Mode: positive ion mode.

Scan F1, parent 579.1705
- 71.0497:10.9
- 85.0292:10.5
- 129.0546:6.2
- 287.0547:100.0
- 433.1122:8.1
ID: Neutral formula C27H30O14 ([M+H]+); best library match Kaempferitrin, SMILES C1(O)C(C)OC(Oc2c(-c3ccc(O)cc3)oc3cc(OC4OC(C)C(O)C(O)C4O)cc(O)c3c2=O)C(O)C1O. A positional isomer or stereoisomer could give the same spectrum. Elutes at 3.8 min.
Peak formulas, by exact mass: 71.0497 = C4H7O+; 85.0292 = C4H5O2+; 129.0546 = C6H9O3+; 287.0547 = C15H11O6+; 433.1122 = C21H21O10+

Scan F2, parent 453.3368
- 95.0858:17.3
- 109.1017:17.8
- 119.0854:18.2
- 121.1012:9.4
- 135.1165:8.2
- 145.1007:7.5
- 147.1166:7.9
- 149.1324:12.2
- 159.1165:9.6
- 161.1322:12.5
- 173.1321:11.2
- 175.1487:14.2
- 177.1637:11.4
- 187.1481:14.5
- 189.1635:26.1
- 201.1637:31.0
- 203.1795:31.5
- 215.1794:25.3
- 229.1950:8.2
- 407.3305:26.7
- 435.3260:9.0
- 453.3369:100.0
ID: Ion formula C30H45O3+; adduct and structure open. Elutes at 4.6 min.
Peak formulas, by exact mass: 95.0858 = C7H11+; 109.1017 = C8H13+; 119.0854 = C9H11+; 121.1012 = C9H13+; 135.1165 = C10H15+; 145.1007 = C11H13+; 147.1166 = C11H15+; 149.1324 = C11H17+; 159.1165 = C12H15+; 161.1322 = C12H17+; 173.1321 = C13H17+; 175.1487 = C13H19+; 177.1637 = C13H21+; 187.1481 = C14H19+; 189.1635 = C14H21+; 201.1637 = C15H21+; 203.1795 = C15H23+; 215.1794 = C16H23+; 229.1950 = C17H25+; 407.3305 = C29H43O+ (CH2O2 lost); 435.3260 = C30H43O2+ (H2O lost); 453.3369 = C30H45O3+ (precursor)

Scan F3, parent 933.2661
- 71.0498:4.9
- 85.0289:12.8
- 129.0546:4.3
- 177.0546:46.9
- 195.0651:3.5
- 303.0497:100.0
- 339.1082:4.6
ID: Ion formula C43H49O23+; adduct and structure open. Elutes at 4.7 min.
Peak formulas, by exact mass: 71.0498 = C4H7O+; 85.0289 = C4H5O2+; 129.0546 = C6H9O3+; 177.0546 = C10H9O3+; 303.0497 = C15H11O7+; 339.1082 = C16H19O8+

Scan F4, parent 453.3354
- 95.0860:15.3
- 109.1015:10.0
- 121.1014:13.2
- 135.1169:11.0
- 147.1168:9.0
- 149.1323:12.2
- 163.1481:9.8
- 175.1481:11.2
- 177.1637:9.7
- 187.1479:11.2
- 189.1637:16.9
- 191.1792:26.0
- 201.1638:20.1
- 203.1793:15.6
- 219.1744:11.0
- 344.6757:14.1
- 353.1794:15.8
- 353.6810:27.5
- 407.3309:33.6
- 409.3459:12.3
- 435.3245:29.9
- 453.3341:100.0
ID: Ion formula C30H45O3+; adduct and structure open. May be an in-source fragment. Elutes at 5.6 min.
Peak formulas, by exact mass: 95.0860 = C7H11+; 109.1015 = C8H13+; 121.1014 = C9H13+; 135.1169 = C10H15+; 147.1168 = C11H15+; 149.1323 = C11H17+; 163.1481 = C12H19+; 175.1481 = C13H19+; 177.1637 = C13H21+; 187.1479 = C14H19+; 189.1637 = C14H21+; 191.1792 = C14H23+; 201.1638 = C15H21+; 203.1793 = C15H23+; 219.1744 = C15H23O+; 407.3309 = C29H43O+ (CH2O2 lost); 409.3459 = C29H45O+ (CO2 lost); 435.3245 = C30H43O2+ (H2O lost); 453.3341 = C30H45O3+ (precursor)

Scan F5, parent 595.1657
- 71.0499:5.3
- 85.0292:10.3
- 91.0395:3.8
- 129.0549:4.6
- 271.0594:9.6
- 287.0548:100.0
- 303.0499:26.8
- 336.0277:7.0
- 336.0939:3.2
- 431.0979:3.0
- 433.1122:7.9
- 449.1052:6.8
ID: Ion formula C27H31O15+; adduct and structure open. Elutes at 3.6 min.
Peak formulas, by exact mass: 71.0499 = C4H7O+; 85.0292 = C4H5O2+; 129.0549 = C6H9O3+; 271.0594 = C15H11O5+; 287.0548 = C15H11O6+; 303.0499 = C15H11O7+; 433.1122 = C21H21O10+

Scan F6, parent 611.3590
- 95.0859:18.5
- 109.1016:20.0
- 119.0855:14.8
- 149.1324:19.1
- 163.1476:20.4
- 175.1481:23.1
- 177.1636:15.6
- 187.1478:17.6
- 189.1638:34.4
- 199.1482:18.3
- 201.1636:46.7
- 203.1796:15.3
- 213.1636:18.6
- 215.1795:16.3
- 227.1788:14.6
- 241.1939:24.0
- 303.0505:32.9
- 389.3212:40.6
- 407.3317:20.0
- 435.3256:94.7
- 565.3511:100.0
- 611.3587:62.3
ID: Ion formula C36H51O8+; adduct and structure open. Elutes at 5.0 min.
Peak formulas, by exact mass: 95.0859 = C7H11+; 109.1016 = C8H13+; 119.0855 = C9H11+; 149.1324 = C11H17+; 163.1476 = C12H19+; 175.1481 = C13H19+; 177.1636 = C13H21+; 187.1478 = C14H19+; 189.1638 = C14H21+; 199.1482 = C15H19+; 201.1636 = C15H21+; 203.1796 = C15H23+; 213.1636 = C16H21+; 215.1795 = C16H23+; 227.1788 = C17H23+; 303.0505 = C15H11O7+; 389.3212 = C29H41+; 407.3317 = C29H43O+; 435.3256 = C30H43O2+; 565.3511 = C35H49O6+ (CH2O2 lost); 611.3587 = C36H51O8+ (precursor)

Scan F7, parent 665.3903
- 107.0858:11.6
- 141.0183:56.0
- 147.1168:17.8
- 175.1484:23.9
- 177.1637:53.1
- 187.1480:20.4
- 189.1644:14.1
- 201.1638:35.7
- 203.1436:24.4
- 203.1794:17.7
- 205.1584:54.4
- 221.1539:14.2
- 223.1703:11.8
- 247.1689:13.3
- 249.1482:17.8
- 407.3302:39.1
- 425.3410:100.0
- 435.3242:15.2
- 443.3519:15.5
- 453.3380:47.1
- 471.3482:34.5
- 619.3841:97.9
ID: Likely formula C36H56O11 ([M+H]+, ion C36H57O11+). Elutes at 5.3 min.
Peak formulas, by exact mass: 107.0858 = C8H11+; 141.0183 = C6H5O4+; 147.1168 = C11H15+; 175.1484 = C13H19+; 177.1637 = C13H21+; 187.1480 = C14H19+; 189.1644 = C14H21+; 201.1638 = C15H21+; 203.1436 = C14H19O+; 203.1794 = C15H23+; 205.1584 = C14H21O+; 221.1539 = C14H21O2+; 247.1689 = C16H23O2+; 249.1482 = C15H21O3+; 407.3302 = C29H43O+; 425.3410 = C29H45O2+; 435.3242 = C30H43O2+; 443.3519 = C29H47O3+; 453.3380 = C30H45O3+; 471.3482 = C30H47O4+; 619.3841 = C35H55O9+ (CH2O2 lost)

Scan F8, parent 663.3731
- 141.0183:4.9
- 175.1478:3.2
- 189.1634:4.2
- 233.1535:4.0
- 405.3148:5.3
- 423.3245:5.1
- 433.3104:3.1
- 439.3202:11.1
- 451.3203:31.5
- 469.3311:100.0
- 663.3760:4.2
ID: Likely formula C36H54O11 ([M+H]+, ion C36H55O11+). Elutes at 5.2 min.
Peak formulas, by exact mass: 141.0183 = C6H5O4+; 189.1634 = C14H21+; 405.3148 = C29H41O+; 423.3245 = C29H43O2+; 439.3202 = C29H43O3+; 451.3203 = C30H43O3+; 469.3311 = C30H45O4+; 663.3760 = C36H55O11+ (precursor)
Ranked candidates for C36H54O11 [M+H]+: CC1(C(=O)O)CCC2(C)CCC3(C)C(=CC(=O)C4C5(C)CCC(OC6OC(C(=O)O)C(O)C(O)C6O)C(C)(CO)C5CCC43C)C2C1 (in silico) 0.16; not listed 0.84

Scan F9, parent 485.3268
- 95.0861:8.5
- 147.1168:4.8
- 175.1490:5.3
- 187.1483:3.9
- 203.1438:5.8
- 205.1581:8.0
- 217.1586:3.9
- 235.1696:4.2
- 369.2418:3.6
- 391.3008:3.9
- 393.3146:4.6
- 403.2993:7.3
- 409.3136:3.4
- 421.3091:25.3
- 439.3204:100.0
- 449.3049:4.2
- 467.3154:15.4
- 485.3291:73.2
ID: Ion formula C30H45O5+; adduct and structure open. Elutes at 5.3 min.
Peak formulas, by exact mass: 95.0861 = C7H11+; 147.1168 = C11H15+; 175.1490 = C13H19+; 203.1438 = C14H19O+; 205.1581 = C14H21O+; 235.1696 = C15H23O2+; 393.3146 = C28H41O+ (C2H4O4 lost); 403.2993 = C29H39O+ (CH6O4 lost); 421.3091 = C29H41O2+ (CH2O2 + H2O lost); 439.3204 = C29H43O3+ (CH2O2 lost); 449.3049 = C30H41O3+ (2 H2O lost); 467.3154 = C30H43O4+ (H2O lost); 485.3291 = C30H45O5+ (precursor)

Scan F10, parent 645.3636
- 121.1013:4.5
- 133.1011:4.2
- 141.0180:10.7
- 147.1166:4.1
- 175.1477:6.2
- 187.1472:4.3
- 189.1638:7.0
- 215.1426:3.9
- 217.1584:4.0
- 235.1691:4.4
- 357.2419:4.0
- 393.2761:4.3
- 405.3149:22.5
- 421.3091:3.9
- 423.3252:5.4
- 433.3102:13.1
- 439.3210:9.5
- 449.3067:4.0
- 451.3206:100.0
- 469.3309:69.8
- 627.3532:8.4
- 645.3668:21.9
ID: Ion formula C36H53O10+; adduct and structure open. Elutes at 5.2 min.
Peak formulas, by exact mass: 121.1013 = C9H13+; 133.1011 = C10H13+; 141.0180 = C6H5O4+; 147.1166 = C11H15+; 175.1477 = C13H19+; 187.1472 = C14H19+; 189.1638 = C14H21+; 217.1584 = C15H21O+; 235.1691 = C15H23O2+; 405.3149 = C29H41O+; 423.3252 = C29H43O2+; 433.3102 = C30H41O2+; 439.3210 = C29H43O3+; 449.3067 = C30H41O3+; 451.3206 = C30H43O3+; 469.3309 = C30H45O4+; 627.3532 = C36H51O9+ (H2O lost); 645.3668 = C36H53O10+ (precursor)

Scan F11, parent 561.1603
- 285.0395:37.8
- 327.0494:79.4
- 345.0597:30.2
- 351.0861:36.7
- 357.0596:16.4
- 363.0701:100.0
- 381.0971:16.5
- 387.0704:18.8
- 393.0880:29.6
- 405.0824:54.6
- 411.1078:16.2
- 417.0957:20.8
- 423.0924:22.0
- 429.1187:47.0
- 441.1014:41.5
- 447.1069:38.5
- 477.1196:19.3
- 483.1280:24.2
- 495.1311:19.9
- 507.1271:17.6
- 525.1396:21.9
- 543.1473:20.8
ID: Likely formula C27H28O13 ([M+H]+, ion C27H29O13+). Elutes at 3.6 min.
Peak formulas, by exact mass: 285.0395 = C15H9O6+; 327.0494 = C17H11O7+; 345.0597 = C17H13O8+; 351.0861 = C20H15O6+; 357.0596 = C18H13O8+; 363.0701 = C17H15O9+; 381.0971 = C21H17O7+; 387.0704 = C19H15O9+; 405.0824 = C19H17O10+; 411.1078 = C22H19O8+; 417.0957 = C24H17O7+; 423.0924 = C19H19O11+; 429.1187 = C22H21O9+; 441.1014 = C19H21O12+; 447.1069 = C25H19O8+; 477.1196 = C26H21O9+ (CH8O4 lost); 483.1280 = C25H23O10+ (C2H6O3 lost); 507.1271 = C27H23O10+ (3 H2O lost); 525.1396 = C27H25O11+ (2 H2O lost)

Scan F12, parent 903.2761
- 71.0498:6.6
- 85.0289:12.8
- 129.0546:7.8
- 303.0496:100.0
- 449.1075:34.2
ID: [M+H]+ of C39H50O24: CC1OC(OCC2OC(Oc3c(-c4ccc(O)cc4)oc4cc(OC5OC(CO)C(O)C(O)C5OC5OC(C)C(O)C(O)C5O)cc(O)c4c3=O)C(O)C(O)C2O)C(O)C(O)C1O, or an isomer much like it. Elutes at 3.6 min.
Peak formulas, by exact mass: 71.0498 = C4H7O+; 85.0289 = C4H5O2+; 129.0546 = C6H9O3+; 303.0496 = C15H11O7+; 449.1075 = C21H21O11+

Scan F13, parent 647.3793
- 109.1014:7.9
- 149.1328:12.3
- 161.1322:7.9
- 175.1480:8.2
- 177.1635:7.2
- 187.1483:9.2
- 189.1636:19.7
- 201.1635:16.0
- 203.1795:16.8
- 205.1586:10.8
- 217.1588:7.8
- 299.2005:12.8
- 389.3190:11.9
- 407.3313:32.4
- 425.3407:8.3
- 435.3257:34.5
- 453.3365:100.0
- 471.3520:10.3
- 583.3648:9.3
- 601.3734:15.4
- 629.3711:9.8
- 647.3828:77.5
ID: Ion formula C36H55O10+; adduct and structure open. Elutes at 5.7 min.
Peak formulas, by exact mass: 109.1014 = C8H13+; 149.1328 = C11H17+; 161.1322 = C12H17+; 175.1480 = C13H19+; 177.1635 = C13H21+; 187.1483 = C14H19+; 189.1636 = C14H21+; 201.1635 = C15H21+; 203.1795 = C15H23+; 205.1586 = C14H21O+; 217.1588 = C15H21O+; 299.2005 = C20H27O2+; 389.3190 = C29H41+; 407.3313 = C29H43O+; 425.3407 = C29H45O2+; 435.3257 = C30H43O2+; 453.3365 = C30H45O3+; 583.3648 = C35H51O7+ (CH2O2 + H2O lost); 601.3734 = C35H53O8+ (CH2O2 lost); 629.3711 = C36H53O9+ (H2O lost); 647.3828 = C36H55O10+ (precursor)

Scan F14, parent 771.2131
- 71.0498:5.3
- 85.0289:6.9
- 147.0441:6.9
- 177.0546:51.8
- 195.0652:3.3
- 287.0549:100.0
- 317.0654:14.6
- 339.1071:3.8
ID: Ion formula C37H39O18+; adduct and structure open. Elutes at 4.9 min.
Peak formulas, by exact mass: 71.0498 = C4H7O+; 85.0289 = C4H5O2+; 147.0441 = C9H7O2+; 177.0546 = C10H9O3+; 287.0549 = C15H11O6+; 317.0654 = C16H13O7+

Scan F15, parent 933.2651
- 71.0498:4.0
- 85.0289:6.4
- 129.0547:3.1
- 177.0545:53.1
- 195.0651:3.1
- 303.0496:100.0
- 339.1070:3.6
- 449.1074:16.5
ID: Ion formula C43H49O23+; adduct and structure open. Elutes at 4.3 min.
Peak formulas, by exact mass: 85.0289 = C4H5O2+; 177.0545 = C10H9O3+; 303.0496 = C15H11O7+; 449.1074 = C21H21O11+

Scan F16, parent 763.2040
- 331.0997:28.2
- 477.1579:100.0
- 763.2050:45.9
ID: [M+Na]+ of C33H40O19: Clitorin, CC1OC(OCC2OC(Oc3c(-c4ccc(O)cc4)oc4cc(O)cc(O)c4c3=O)C(OC3OC(C)C(O)C(O)C3O)C(O)C2O)C(O)C(O)C1O, or an isomer much like it. Elutes at 4.2 min.
Peak formulas, by exact mass: 331.0997 = C12H20NaO9+; 477.1579 = C18H30NaO13+; 763.2050 = C33H40NaO19+ (precursor)
Ranked candidates for C33H40O19 [M+Na]+: Clitorin, CC1OC(OCC2OC(Oc3c(-c4ccc(O)cc4)oc4cc(O)cc(O)c4c3=O)C(OC3OC(C)C(O)C(O)C3O)C(O)C2O)C(O)C(O)C1O 0.22; CC1OC(OCC2OC(Oc3c(-c4ccc(O)cc4)oc4cc(O)cc(O)c4c3=O)C(O)C(OC3OC(C)C(O)C(O)C3O)C2O)C(O)C(O)C1O 0.09; not listed 0.69

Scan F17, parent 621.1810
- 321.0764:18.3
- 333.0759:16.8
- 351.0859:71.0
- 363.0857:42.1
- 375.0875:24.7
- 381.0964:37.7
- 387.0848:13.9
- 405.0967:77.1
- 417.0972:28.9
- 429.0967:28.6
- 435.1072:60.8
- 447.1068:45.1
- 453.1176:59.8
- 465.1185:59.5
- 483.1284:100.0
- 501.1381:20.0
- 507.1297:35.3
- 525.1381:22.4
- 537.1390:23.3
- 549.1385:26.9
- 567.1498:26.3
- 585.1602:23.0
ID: Likely formula C29H32O15 ([M+H]+, ion C29H33O15+). Elutes at 4.1 min.
Peak formulas, by exact mass: 321.0764 = C19H13O5+; 333.0759 = C20H13O5+; 351.0859 = C20H15O6+; 363.0857 = C21H15O6+; 381.0964 = C21H17O7+; 453.1176 = C24H21O9+; 483.1284 = C25H23O10+; 501.1381 = C25H25O11+; 507.1297 = C27H23O10+; 525.1381 = C27H25O11+ (C2H8O4 lost); 537.1390 = C28H25O11+ (CH8O4 lost); 549.1385 = C29H25O11+ (H8O4 lost); 567.1498 = C29H27O12+ (3 H2O lost); 585.1602 = C29H29O13+ (2 H2O lost)

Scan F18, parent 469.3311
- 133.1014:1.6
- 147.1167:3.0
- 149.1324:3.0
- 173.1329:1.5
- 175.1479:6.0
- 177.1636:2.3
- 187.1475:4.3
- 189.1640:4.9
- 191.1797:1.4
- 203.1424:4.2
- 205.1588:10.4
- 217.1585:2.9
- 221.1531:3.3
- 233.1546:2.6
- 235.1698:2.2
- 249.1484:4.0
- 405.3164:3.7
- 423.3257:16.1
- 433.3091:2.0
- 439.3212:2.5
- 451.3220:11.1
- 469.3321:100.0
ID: Ion formula C30H45O4+; adduct and structure open. Class: Prenol lipids. Elutes at 5.3 min.
Peak formulas, by exact mass: 133.1014 = C10H13+; 147.1167 = C11H15+; 149.1324 = C11H17+; 173.1329 = C13H17+; 175.1479 = C13H19+; 177.1636 = C13H21+; 187.1475 = C14H19+; 189.1640 = C14H21+; 191.1797 = C14H23+; 203.1424 = C14H19O+; 205.1588 = C14H21O+; 217.1585 = C15H21O+; 221.1531 = C14H21O2+; 233.1546 = C15H21O2+; 235.1698 = C15H23O2+; 249.1484 = C15H21O3+; 405.3164 = C29H41O+ (CH2O2 + H2O lost); 423.3257 = C29H43O2+ (CH2O2 lost); 433.3091 = C30H41O2+ (2 H2O lost); 439.3212 = C29H43O3+ (CH2O lost); 451.3220 = C30H43O3+ (H2O lost); 469.3321 = C30H45O4+ (precursor)

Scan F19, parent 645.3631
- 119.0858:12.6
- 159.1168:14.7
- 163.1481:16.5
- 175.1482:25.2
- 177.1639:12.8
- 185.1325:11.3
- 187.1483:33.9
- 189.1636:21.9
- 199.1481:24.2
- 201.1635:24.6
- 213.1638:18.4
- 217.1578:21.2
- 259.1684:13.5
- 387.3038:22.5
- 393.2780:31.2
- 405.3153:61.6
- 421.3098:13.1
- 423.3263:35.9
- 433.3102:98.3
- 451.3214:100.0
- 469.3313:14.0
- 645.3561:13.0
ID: Ion formula probably C36H53O10+. Elutes at 5.6 min.
Peak formulas, by exact mass: 119.0858 = C9H11+; 159.1168 = C12H15+; 163.1481 = C12H19+; 175.1482 = C13H19+; 177.1639 = C13H21+; 185.1325 = C14H17+; 187.1483 = C14H19+; 189.1636 = C14H21+; 199.1481 = C15H19+; 201.1635 = C15H21+; 213.1638 = C16H21+; 217.1578 = C15H21O+; 259.1684 = C17H23O2+; 387.3038 = C29H39+; 393.2780 = C27H37O2+; 405.3153 = C29H41O+; 421.3098 = C29H41O2+; 423.3263 = C29H43O2+; 433.3102 = C30H41O2+; 451.3214 = C30H43O3+; 469.3313 = C30H45O4+; 645.3561 = C36H53O10+ (precursor)

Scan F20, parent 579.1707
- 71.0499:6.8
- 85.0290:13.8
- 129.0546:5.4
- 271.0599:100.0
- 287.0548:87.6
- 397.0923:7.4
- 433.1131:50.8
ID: [M+H]+ of C27H30O14: Kaempferitrin, CC1OC(Oc2cc(O)c3c(=O)c(OC4OC(C)C(O)C(O)C4O)c(-c4ccc(O)cc4)oc3c2)C(O)C(O)C1O, or an isomer much like it. Elutes at 4.5 min.
Peak formulas, by exact mass: 71.0499 = C4H7O+; 85.0290 = C4H5O2+; 129.0546 = C6H9O3+; 271.0599 = C15H11O5+; 287.0548 = C15H11O6+; 397.0923 = C21H17O8+; 433.1131 = C21H21O10+
Ranked candidates for C27H30O14 [M+H]+: Kaempferitrin, CC1OC(Oc2cc(O)c3c(=O)c(OC4OC(C)C(O)C(O)C4O)c(-c4ccc(O)cc4)oc3c2)C(O)C(O)C1O 0.06; Isorhoifolin, CC1OC(OCC2OC(Oc3cc(O)c4c(=O)cc(-c5ccc(O)cc5)oc4c3)C(O)C(O)C2O)C(O)C(O)C1O 0.04; Rhoifolin, CC1OC(OC2C(Oc3cc(O)c4c(=O)cc(-c5ccc(O)cc5)oc4c3)OC(CO)C(O)C2O)C(O)C(O)C1O 0.04; not listed 0.86

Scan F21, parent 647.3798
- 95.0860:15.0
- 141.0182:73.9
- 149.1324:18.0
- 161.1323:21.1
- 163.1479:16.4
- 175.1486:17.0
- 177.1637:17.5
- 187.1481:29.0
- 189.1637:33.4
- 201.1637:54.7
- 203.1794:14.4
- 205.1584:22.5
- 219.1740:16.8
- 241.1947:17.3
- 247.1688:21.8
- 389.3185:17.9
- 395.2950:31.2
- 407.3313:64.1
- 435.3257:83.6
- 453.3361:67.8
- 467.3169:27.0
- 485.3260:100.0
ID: Ion formula C36H55O10+; adduct and structure open. Elutes at 5.0 min.
Peak formulas, by exact mass: 95.0860 = C7H11+; 141.0182 = C6H5O4+; 149.1324 = C11H17+; 161.1323 = C12H17+; 163.1479 = C12H19+; 175.1486 = C13H19+; 177.1637 = C13H21+; 187.1481 = C14H19+; 189.1637 = C14H21+; 201.1637 = C15H21+; 203.1794 = C15H23+; 205.1584 = C14H21O+; 219.1740 = C15H23O+; 241.1947 = C18H25+; 247.1688 = C16H23O2+; 395.2950 = C27H39O2+; 407.3313 = C29H43O+; 435.3257 = C30H43O2+; 453.3361 = C30H45O3+; 467.3169 = C30H43O4+; 485.3260 = C30H45O5+

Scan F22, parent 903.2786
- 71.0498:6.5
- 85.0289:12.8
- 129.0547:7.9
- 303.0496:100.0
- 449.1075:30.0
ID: [M+H]+ of C39H50O24: CC1OC(OCC2OC(Oc3c(-c4ccc(O)cc4)oc4cc(OC5OC(CO)C(O)C(O)C5OC5OC(C)C(O)C(O)C5O)cc(O)c4c3=O)C(O)C(O)C2O)C(O)C(O)C1O, or an isomer much like it. Class: Flavonoids. Elutes at 1.9 min.
Peak formulas, by exact mass: 71.0498 = C4H7O+; 85.0289 = C4H5O2+; 129.0547 = C6H9O3+; 303.0496 = C15H11O7+; 449.1075 = C21H21O11+

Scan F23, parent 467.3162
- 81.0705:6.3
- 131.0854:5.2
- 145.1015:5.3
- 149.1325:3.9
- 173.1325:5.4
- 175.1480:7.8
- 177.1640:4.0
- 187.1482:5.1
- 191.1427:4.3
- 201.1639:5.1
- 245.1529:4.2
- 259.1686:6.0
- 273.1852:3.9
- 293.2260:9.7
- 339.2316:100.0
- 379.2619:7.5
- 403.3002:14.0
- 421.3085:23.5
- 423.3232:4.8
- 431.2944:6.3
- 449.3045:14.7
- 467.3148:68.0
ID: Ion formula C30H43O4+; adduct and structure open. Elutes at 5.4 min.
Peak formulas, by exact mass: 81.0705 = C6H9+; 131.0854 = C10H11+; 145.1015 = C11H13+; 173.1325 = C13H17+; 175.1480 = C13H19+; 177.1640 = C13H21+; 187.1482 = C14H19+; 191.1427 = C13H19O+; 201.1639 = C15H21+; 245.1529 = C16H21O2+; 259.1686 = C17H23O2+; 293.2260 = C22H29+; 339.2316 = C23H31O2+; 379.2619 = C26H35O2+ (C4H8O2 lost); 403.3002 = C29H39O+ (CH2O2 + H2O lost); 421.3085 = C29H41O2+ (CH2O2 lost); 431.2944 = C30H39O2+ (2 H2O lost); 449.3045 = C30H41O3+ (H2O lost); 467.3148 = C30H43O4+ (precursor)

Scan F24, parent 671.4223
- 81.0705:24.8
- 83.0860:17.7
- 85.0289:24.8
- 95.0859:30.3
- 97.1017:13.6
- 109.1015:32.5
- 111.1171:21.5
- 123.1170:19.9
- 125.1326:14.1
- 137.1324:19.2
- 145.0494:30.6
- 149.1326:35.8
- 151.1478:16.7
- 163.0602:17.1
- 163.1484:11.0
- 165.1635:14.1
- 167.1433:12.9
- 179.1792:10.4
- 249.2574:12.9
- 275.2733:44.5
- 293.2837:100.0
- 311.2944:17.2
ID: Likely formula C32H62O14 ([M+H]+, ion C32H63O14+). Elutes at 5.1 min.
Peak formulas, by exact mass: 81.0705 = C6H9+; 83.0860 = C6H11+; 85.0289 = C4H5O2+; 95.0859 = C7H11+; 97.1017 = C7H13+; 109.1015 = C8H13+; 111.1171 = C8H15+; 123.1170 = C9H15+; 125.1326 = C9H17+; 137.1324 = C10H17+; 145.0494 = C6H9O4+; 149.1326 = C11H17+; 151.1478 = C11H19+; 163.0602 = C6H11O5+; 163.1484 = C12H19+; 165.1635 = C12H21+; 167.1433 = C11H19O+; 179.1792 = C13H23+; 249.2574 = C18H33+; 275.2733 = C20H35+; 293.2837 = C20H37O+; 311.2944 = C20H39O2+

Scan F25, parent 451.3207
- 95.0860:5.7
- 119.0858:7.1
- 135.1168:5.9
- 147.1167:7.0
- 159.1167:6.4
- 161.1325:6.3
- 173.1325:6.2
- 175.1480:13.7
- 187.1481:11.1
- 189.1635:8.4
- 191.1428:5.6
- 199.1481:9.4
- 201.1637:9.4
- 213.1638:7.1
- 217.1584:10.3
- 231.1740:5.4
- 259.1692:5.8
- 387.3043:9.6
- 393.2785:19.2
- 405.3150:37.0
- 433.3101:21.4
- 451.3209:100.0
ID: Tentative: Dysolenticin B (C30H42O3, [M+H]+), C1CC2(C)C3CCC4(C)C(C5=CC(C=C(C)C)OC5=O)CCC4(C)C3=CCC2C(C)(C)C1=O, or a close isomer. Co-elutes with F19, which gives this ion as a fragment: possibly formed in the source. Elutes at 5.6 min.
Peak formulas, by exact mass: 119.0858 = C9H11+; 135.1168 = C10H15+; 147.1167 = C11H15+; 159.1167 = C12H15+; 161.1325 = C12H17+; 173.1325 = C13H17+; 175.1480 = C13H19+; 187.1481 = C14H19+; 189.1635 = C14H21+; 199.1481 = C15H19+; 201.1637 = C15H21+; 213.1638 = C16H21+; 217.1584 = C15H21O+; 231.1740 = C16H23O+; 387.3043 = C29H39+ (CH2O2 + H2O lost); 405.3150 = C29H41O+ (CH2O2 lost); 433.3101 = C30H41O2+ (H2O lost); 451.3209 = C30H43O3+ (precursor)

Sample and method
Species: Sesbania emerus
Acquired on: Orbitrap Fusion
This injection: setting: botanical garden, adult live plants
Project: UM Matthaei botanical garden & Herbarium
